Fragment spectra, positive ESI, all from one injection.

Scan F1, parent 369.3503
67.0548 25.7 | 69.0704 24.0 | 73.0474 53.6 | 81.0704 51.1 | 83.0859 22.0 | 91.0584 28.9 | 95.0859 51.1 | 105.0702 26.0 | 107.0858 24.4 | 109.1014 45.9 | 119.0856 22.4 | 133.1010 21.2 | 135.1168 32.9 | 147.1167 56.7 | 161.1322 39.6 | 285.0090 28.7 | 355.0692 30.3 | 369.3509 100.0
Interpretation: Composition C27H45+; not identified further. Estimated probability 1.00. RT 1 s.
Candidates, with the chance of each: Cholestan-3-One, CC(C)CCCC(C)C1CCC2C3CCC4CC(=O)CCC4(C)C3CCC12C as [M+H-H2O]+ (0.18); 5-beta-cholestan-3-beta,6-beta-diol, CC(C)CCCC(C)C1CCC2C3CC(O)C4CC(O)CCC4(C)C3CCC12C as [M+H-2H2O]+ (0.07); 5beta-cholestane-3alpha,7alpha-diol, CC(C)CCCC(C)C1CCC2C3C(O)CC4CC(O)CCC4(C)C3CCC12C as [M+H-2H2O]+ (0.06); 5alpha-Hydroxycholesterol, CC(C)CCCC(C)C1CCC2C3CCC4(O)CC(O)CCC4(C)C3CCC12C as [M+H-2H2O]+ (0.06); CC(C)CCCC(C)C1CCC2C3CCC4CC(O)CC(O)C4(C)C3CCC12C as [M+H-2H2O]+ (0.05); none of these (0.58)
Fragment ions: m/z 369.3509 C27H45+ (precursor); m/z 161.1322 C12H17+; m/z 147.1167 C11H15+; m/z 135.1168 C10H15+; m/z 133.1010 C10H13+; m/z 119.0856 C9H11+; m/z 109.1014 C8H13+; m/z 107.0858 C8H11+; m/z 105.0702 C8H9+; m/z 95.0859 C7H11+; m/z 83.0859 C6H11+; m/z 81.0704 C6H9+; m/z 69.0704 C5H9+; m/z 67.0548 C5H7+

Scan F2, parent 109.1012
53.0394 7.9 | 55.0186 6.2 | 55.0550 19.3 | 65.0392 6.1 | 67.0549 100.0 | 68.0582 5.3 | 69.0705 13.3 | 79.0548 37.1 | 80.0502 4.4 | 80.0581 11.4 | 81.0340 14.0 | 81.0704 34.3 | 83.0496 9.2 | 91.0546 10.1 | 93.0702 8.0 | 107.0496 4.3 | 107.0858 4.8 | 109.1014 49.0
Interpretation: Composition C8H13+; not identified further. Estimated probability 0.93. RT 1 s.
Fragment ions: m/z 109.1014 C8H13+ (precursor); m/z 93.0702 C7H9+ loss of CH4; m/z 81.0704 C6H9+ loss of C2H4; m/z 79.0548 C6H7+ loss of C2H6; m/z 69.0705 C5H9+ loss of C3H4; m/z 67.0549 C5H7+ loss of C3H6; m/z 65.0392 C5H5+ loss of C3H8; m/z 55.0550 C4H7+ loss of C4H6; m/z 53.0394 C4H5+ loss of C4H8

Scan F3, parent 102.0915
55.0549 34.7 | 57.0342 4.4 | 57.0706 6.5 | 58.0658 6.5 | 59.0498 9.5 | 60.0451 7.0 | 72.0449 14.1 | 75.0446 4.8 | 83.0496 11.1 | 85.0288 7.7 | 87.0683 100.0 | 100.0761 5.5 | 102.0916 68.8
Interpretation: Tentative composition C5H12NO+. Estimated probability 0.80. RT 2 s.
Fragment ions: m/z 102.0916 C5H12NO+ (precursor); m/z 72.0449 C3H6NO+ loss of C2H6; m/z 60.0451 C2H6NO+ loss of C3H6; m/z 59.0498 C3H7O+ loss of C2H5N; m/z 58.0658 C3H8N+ loss of C2H4O; m/z 57.0706 C4H9+ loss of CH3NO; m/z 57.0342 C3H5O+ loss of C2H7N; m/z 55.0549 C4H7+ loss of CH5NO

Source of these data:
MS platform: Q Exactive
Method: C8 column, positive mode, Q Exactive
Run type: blank
Project: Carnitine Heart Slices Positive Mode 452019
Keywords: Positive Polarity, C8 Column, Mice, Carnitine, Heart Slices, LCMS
